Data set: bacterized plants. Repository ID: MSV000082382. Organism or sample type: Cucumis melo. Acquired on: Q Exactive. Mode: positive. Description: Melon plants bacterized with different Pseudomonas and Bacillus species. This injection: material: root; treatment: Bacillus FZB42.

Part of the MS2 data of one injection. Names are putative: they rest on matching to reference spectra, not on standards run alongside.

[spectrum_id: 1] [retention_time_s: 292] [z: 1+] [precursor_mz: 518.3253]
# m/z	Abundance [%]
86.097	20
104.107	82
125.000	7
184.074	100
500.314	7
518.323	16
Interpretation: [M+H]+ of LPC 18:3, C26H48NO7P (rule-based lipid annotation).
Peaks:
  86.097 = C5H12N+
  104.107 = C5H14NO+
  125.000 = C2H6O4P+
  184.074 = C5H15NO4P+
  500.314 = C26H47NO6P+
  518.323 = C26H49NO7P+ precursor

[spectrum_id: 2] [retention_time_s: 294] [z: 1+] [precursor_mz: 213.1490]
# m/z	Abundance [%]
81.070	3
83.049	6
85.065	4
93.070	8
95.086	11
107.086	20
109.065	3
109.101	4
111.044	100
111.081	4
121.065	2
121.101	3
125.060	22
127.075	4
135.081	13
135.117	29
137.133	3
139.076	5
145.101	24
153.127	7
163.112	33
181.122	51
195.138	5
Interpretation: C12H21O3+; most likely C12H20O3 as [M+H]+. No structure assigned. Confidence 0.97.
Peaks:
  83.049 = C5H7O+
  85.065 = C5H9O+
  93.070 = C7H9+
  95.086 = C7H11+
  107.086 = C8H11+
  111.044 = C6H7O2+
  125.060 = C7H9O2+
  127.075 = C7H11O2+
  135.081 = C9H11O+
  135.117 = C10H15+
  139.076 = C8H11O2+
  145.101 = C11H13+
  153.127 = C10H17O+
  163.112 = C11H15O+
  181.122 = C11H17O2+
  195.138 = C12H19O2+
Structure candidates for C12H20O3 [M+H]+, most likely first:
  3-hexylidene-4-methoxy-5-methyloxolan-2-one, CCCCCC=C1C(=O)OC(C)C1OC 0.06
  3-hexan-2-yl-4-(methoxymethyl)-2H-furan-5-one, CCCCC(C)C1=C(COC)C(=O)OC1 0.04
  5-methoxy-3,4-dimethyl-5-pentylfuran-2-one, CCCCCC1(OC)OC(=O)C(C)=C1C 0.04
  none of these 0.86

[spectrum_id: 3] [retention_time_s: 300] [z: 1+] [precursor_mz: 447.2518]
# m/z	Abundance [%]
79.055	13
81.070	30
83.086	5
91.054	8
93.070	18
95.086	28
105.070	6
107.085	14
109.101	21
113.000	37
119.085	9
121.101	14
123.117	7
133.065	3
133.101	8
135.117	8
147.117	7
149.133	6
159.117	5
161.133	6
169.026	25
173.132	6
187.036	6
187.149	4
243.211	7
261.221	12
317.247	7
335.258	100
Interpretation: C22H40O7P+; most likely C22H39O7P as [M+H]+. No structure assigned. Likely class: Glycerophospholipids. Confidence 0.98.
Peaks:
  79.055 = C6H7+
  81.070 = C6H9+
  83.086 = C6H11+
  91.054 = C7H7+
  93.070 = C7H9+
  95.086 = C7H11+
  105.070 = C8H9+
  107.085 = C8H11+
  109.101 = C8H13+
  113.000 = CH6O4P+
  119.085 = C9H11+
  121.101 = C9H13+
  123.117 = C9H15+
  133.101 = C10H13+
  135.117 = C10H15+
  147.117 = C11H15+
  149.133 = C11H17+
  159.117 = C12H15+
  161.133 = C12H17+
  169.026 = C4H10O5P+
  173.132 = C13H17+
  187.036 = C4H12O6P+
  243.211 = C18H27+
  261.221 = C18H29O+
  317.247 = C21H33O2+
  335.258 = C21H35O3+
Structure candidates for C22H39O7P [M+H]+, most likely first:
  CCC=CCC=CCC=CCCCCCCCC(=O)OCC(O)COP(=O)(O)OC (in silico) 0.11
  CCC=CCC=CCC=CCCCCCCCC(=O)OC(CO)COP(=O)(O)OC (in silico) 0.04
  none of these 0.85

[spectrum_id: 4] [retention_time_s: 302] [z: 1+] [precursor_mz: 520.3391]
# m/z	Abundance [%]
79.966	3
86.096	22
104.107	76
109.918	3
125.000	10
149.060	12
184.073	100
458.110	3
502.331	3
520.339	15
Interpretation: Lipid: LPC 18:2 (C26H50NO7P, [M+H]+).
Peaks:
  86.096 = C5H12N+
  104.107 = C5H14NO+
  125.000 = C2H6O4P+
  149.060 = C9H9O2+
  184.073 = C5H15NO4P+
  520.339 = C26H51NO7P+ precursor

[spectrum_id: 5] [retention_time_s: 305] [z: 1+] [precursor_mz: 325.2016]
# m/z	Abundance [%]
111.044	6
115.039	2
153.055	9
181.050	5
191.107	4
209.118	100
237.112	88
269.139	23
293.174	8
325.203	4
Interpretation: Ion formula probably C18H29O5+. Confidence 0.84.
Peaks:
  111.044 = C6H7O2+
  153.055 = C8H9O3+
  181.050 = C9H9O4+
  191.107 = C12H15O2+
  209.118 = C12H17O3+
  237.112 = C13H17O4+
  269.139 = C14H21O5+
  293.174 = C17H25O4+
  325.203 = C18H29O5+ precursor

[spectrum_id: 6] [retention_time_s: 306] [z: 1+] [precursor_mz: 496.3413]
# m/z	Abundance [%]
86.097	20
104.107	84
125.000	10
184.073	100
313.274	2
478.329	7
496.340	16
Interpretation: [M+H]+ of LPC 16:0, C24H50NO7P (rule-based lipid annotation).
Peaks:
  86.097 = C5H12N+
  104.107 = C5H14NO+
  125.000 = C2H6O4P+
  184.073 = C5H15NO4P+
  478.329 = C24H49NO6P+
  496.340 = C24H51NO7P+ precursor

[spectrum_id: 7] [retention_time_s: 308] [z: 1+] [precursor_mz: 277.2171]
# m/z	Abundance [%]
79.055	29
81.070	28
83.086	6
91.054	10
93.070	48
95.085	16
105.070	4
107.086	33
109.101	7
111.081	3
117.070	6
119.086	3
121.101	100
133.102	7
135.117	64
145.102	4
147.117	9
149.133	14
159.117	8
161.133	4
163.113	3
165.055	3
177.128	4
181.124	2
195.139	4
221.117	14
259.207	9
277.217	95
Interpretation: The ion is C18H29O2+. Confidence 1.00.
Peaks:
  79.055 = C6H7+
  81.070 = C6H9+
  83.086 = C6H11+
  91.054 = C7H7+
  93.070 = C7H9+
  95.085 = C7H11+
  107.086 = C8H11+
  109.101 = C8H13+
  117.070 = C9H9+
  121.101 = C9H13+
  133.102 = C10H13+
  135.117 = C10H15+
  147.117 = C11H15+
  149.133 = C11H17+
  159.117 = C12H15+
  259.207 = C18H27O+
  277.217 = C18H29O2+ precursor

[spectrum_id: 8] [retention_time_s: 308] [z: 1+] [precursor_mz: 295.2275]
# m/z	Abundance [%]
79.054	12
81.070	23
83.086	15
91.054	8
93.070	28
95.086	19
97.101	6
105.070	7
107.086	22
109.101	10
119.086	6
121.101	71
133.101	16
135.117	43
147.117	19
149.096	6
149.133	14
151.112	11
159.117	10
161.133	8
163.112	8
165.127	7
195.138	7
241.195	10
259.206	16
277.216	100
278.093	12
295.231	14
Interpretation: The ion is C18H31O3+. Confidence 1.00.
Peaks:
  79.054 = C6H7+
  81.070 = C6H9+
  83.086 = C6H11+
  91.054 = C7H7+
  93.070 = C7H9+
  95.086 = C7H11+
  97.101 = C7H13+
  105.070 = C8H9+
  107.086 = C8H11+
  109.101 = C8H13+
  119.086 = C9H11+
  121.101 = C9H13+
  133.101 = C10H13+
  135.117 = C10H15+
  147.117 = C11H15+
  149.096 = C10H13O+
  149.133 = C11H17+
  151.112 = C10H15O+
  159.117 = C12H15+
  161.133 = C12H17+
  163.112 = C11H15O+
  165.127 = C11H17O+
  195.138 = C12H19O2+
  241.195 = C18H25+
  259.206 = C18H27O+
  277.216 = C18H29O2+
  295.231 = C18H31O3+ precursor

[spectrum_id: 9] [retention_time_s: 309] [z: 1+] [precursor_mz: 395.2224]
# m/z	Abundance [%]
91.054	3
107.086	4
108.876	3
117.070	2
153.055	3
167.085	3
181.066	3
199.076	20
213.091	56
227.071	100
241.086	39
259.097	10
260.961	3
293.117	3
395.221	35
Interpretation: The ion is C25H31O4+. Confidence 0.99.
Peaks:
  199.076 = C13H11O2+
  213.091 = C14H13O2+
  227.071 = C14H11O3+
  241.086 = C15H13O3+
  259.097 = C15H15O4+
  395.221 = C25H31O4+ precursor

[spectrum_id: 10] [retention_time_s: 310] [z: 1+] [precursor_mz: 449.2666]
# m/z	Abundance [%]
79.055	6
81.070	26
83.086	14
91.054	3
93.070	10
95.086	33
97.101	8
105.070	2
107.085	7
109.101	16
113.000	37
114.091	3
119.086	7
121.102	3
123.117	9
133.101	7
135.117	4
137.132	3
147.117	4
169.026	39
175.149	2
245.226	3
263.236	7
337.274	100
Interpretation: C22H42O7P+; most likely C22H41O7P as [M+H]+. No structure assigned. Likely class: Glycerophospholipids. Confidence 0.96.
Peaks:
  79.055 = C6H7+
  81.070 = C6H9+
  83.086 = C6H11+
  93.070 = C7H9+
  95.086 = C7H11+
  97.101 = C7H13+
  107.085 = C8H11+
  109.101 = C8H13+
  113.000 = CH6O4P+
  119.086 = C9H11+
  123.117 = C9H15+
  133.101 = C10H13+
  147.117 = C11H15+
  169.026 = C4H10O5P+
  263.236 = C18H31O+
  337.274 = C21H37O3+
Structure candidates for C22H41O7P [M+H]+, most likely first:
  CCCCCC=CCC=CCCCCCCCC(=O)OCC(O)COP(=O)(O)OC 0.44
  CCCCCC=CCC=CCCCCCCCC(=O)OC(CO)COP(=O)(O)OC (in silico) 0.05
  none of these 0.51

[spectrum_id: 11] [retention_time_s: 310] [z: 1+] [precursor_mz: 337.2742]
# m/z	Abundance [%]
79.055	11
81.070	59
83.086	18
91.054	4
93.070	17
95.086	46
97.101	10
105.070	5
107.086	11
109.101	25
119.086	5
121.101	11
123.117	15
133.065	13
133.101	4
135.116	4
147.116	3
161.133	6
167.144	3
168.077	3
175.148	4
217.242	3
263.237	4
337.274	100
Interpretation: The ion is C21H37O3+. Confidence 1.00.
Peaks:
  79.055 = C6H7+
  81.070 = C6H9+
  83.086 = C6H11+
  91.054 = C7H7+
  93.070 = C7H9+
  95.086 = C7H11+
  97.101 = C7H13+
  105.070 = C8H9+
  107.086 = C8H11+
  109.101 = C8H13+
  119.086 = C9H11+
  121.101 = C9H13+
  123.117 = C9H15+
  133.065 = C9H9O+
  133.101 = C10H13+
  135.116 = C10H15+
  147.116 = C11H15+
  161.133 = C12H17+
  167.144 = C11H19O+
  175.148 = C13H19+
  263.237 = C18H31O+
  337.274 = C21H37O3+ precursor

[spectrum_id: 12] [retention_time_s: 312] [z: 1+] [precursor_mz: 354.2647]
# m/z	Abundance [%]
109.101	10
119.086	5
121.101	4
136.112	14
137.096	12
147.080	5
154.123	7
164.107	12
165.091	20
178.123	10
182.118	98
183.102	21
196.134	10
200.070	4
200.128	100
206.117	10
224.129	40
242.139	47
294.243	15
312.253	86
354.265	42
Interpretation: The ion is C20H36NO4+. Confidence 1.00.
Peaks:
  109.101 = C8H13+
  119.086 = C9H11+
  121.101 = C9H13+
  136.112 = C9H14N+
  137.096 = C9H13O+
  147.080 = C10H11O+
  154.123 = C9H16NO+
  164.107 = C10H14NO+
  165.091 = C10H13O2+
  178.123 = C11H16NO+
  182.118 = C10H16NO2+
  183.102 = C10H15O3+
  196.134 = C11H18NO2+
  200.128 = C10H18NO3+
  224.129 = C12H18NO3+
  242.139 = C12H20NO4+
  294.243 = C18H32NO2+
  312.253 = C18H34NO3+
  354.265 = C20H36NO4+ precursor

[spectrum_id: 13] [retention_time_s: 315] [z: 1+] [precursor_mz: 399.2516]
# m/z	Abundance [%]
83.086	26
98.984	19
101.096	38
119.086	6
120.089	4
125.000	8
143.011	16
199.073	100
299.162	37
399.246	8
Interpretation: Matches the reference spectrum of Tri(butoxyethyl)phosphate. Formula C18H39O7P, ion [M+H]+, structure CCCCOCCOP(=O)(OCCOCCCC)OCCOCCCC.
Peaks:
  83.086 = C6H11+
  98.984 = H4O4P+
  101.096 = C6H13O+
  125.000 = C2H6O4P+
  143.011 = C2H8O5P+
  199.073 = C6H16O5P+
  299.162 = C12H28O6P+

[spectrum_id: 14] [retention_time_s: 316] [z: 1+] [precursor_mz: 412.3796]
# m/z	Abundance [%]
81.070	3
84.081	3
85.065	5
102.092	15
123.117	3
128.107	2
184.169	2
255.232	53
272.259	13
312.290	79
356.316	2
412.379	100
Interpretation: C25H50NO3+; most likely C25H49NO3 as [M+H]+. No structure assigned. Confidence 0.90.
Peaks:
  85.065 = C5H9O+
  102.092 = C5H12NO+
  123.117 = C9H15+
  255.232 = C16H31O2+
  272.259 = C16H34NO2+
  312.290 = C19H38NO2+
  412.379 = C25H50NO3+ precursor
Structure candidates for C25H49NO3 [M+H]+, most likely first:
  CCCCCCCCCCCCCC(=O)OCCN1C(C)(C)CC(O)CC1(C)C (in silico) 0.18
  none of these 0.82

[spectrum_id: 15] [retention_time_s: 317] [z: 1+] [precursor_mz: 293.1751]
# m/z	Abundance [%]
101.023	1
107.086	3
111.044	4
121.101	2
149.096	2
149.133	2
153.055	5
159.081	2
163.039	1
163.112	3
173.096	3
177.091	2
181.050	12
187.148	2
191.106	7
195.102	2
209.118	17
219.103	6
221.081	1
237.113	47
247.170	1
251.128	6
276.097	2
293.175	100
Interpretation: The ion is C17H25O4+. Confidence 0.99.
Peaks:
  107.086 = C8H11+
  111.044 = C6H7O2+
  149.133 = C11H17+
  153.055 = C8H9O3+
  159.081 = C11H11O+
  163.112 = C11H15O+
  173.096 = C12H13O+
  181.050 = C9H9O4+
  191.106 = C12H15O2+
  195.102 = C11H15O3+
  209.118 = C12H17O3+
  219.103 = C13H15O3+
  237.113 = C13H17O4+
  251.128 = C14H19O4+
  293.175 = C17H25O4+ precursor

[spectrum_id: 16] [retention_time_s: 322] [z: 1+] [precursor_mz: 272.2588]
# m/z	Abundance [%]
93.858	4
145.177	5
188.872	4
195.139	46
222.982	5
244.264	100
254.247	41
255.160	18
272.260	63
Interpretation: The ion is C16H34NO2+. Confidence 0.96.
Peaks:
  244.264 = C15H34NO+
  254.247 = C16H32NO+
  272.260 = C16H34NO2+ precursor

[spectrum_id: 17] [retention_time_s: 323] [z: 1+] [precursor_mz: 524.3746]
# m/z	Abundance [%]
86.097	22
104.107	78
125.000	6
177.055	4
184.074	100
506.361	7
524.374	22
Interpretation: Lipid: LPC 18:0 (C26H54NO7P, [M+H]+).
Peaks:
  86.097 = C5H12N+
  104.107 = C5H14NO+
  125.000 = C2H6O4P+
  184.074 = C5H15NO4P+
  506.361 = C26H53NO6P+
  524.374 = C26H55NO7P+ precursor

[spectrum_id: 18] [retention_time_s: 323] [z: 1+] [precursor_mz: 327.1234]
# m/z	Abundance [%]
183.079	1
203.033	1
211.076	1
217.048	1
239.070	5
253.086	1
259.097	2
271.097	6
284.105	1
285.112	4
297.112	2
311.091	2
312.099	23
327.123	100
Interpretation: The ion is C19H19O5+. Confidence 0.99.
Peaks:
  203.033 = C11H7O4+
  211.076 = C14H11O2+
  239.070 = C15H11O3+
  253.086 = C16H13O3+
  259.097 = C15H15O4+
  271.097 = C16H15O4+
  285.112 = C17H17O4+
  297.112 = C18H17O4+
  311.091 = C18H15O5+
  312.099 = C18H16O5+•
  327.123 = C19H19O5+ precursor

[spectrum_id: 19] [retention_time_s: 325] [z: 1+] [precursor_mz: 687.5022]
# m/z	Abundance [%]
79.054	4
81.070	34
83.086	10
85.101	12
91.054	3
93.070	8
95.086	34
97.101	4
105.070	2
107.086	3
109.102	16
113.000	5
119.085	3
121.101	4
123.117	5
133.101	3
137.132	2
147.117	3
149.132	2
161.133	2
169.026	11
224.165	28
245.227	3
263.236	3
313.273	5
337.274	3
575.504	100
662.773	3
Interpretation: C38H72O8P+; most likely C38H71O8P as [M+H]+. No structure assigned. Likely class: Glycerophospholipids. Confidence 0.98.
Peaks:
  81.070 = C6H9+
  83.086 = C6H11+
  85.101 = C6H13+
  93.070 = C7H9+
  95.086 = C7H11+
  97.101 = C7H13+
  109.102 = C8H13+
  113.000 = CH6O4P+
  123.117 = C9H15+
  169.026 = C4H10O5P+
  313.273 = C19H37O3+
  575.504 = C37H67O4+
Structure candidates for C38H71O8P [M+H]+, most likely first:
  CCCCCC=CCC=CCCCCCCCC(=O)OC(COC(=O)CCCCCCCCCCCCCCC)COP(=O)(O)OC 0.30
  CCCCCC=CCC=CCCCCCCCC(=O)OCC(COP(=O)(O)OC)OC(=O)CCCCCCCCCCCCCCC (in silico) 0.05
  none of these 0.65

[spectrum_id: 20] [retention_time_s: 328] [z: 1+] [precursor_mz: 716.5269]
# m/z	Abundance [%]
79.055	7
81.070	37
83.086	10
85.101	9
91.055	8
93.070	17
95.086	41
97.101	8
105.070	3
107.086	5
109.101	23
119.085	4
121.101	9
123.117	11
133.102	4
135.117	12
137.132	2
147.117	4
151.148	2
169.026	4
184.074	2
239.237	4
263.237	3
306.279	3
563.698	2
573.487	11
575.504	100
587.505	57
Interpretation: Level 3: PE 34:2 | C39H74NO8P | [M+H]+.
Peaks:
  79.055 = C6H7+
  81.070 = C6H9+
  83.086 = C6H11+
  85.101 = C6H13+
  91.055 = C7H7+
  93.070 = C7H9+
  95.086 = C7H11+
  97.101 = C7H13+
  107.086 = C8H11+
  109.101 = C8H13+
  121.101 = C9H13+
  123.117 = C9H15+
  135.117 = C10H15+
  147.117 = C11H15+
  239.237 = C16H31O+
  573.487 = C37H65O4+
  575.504 = C37H67O4+
  587.505 = C38H67O4+
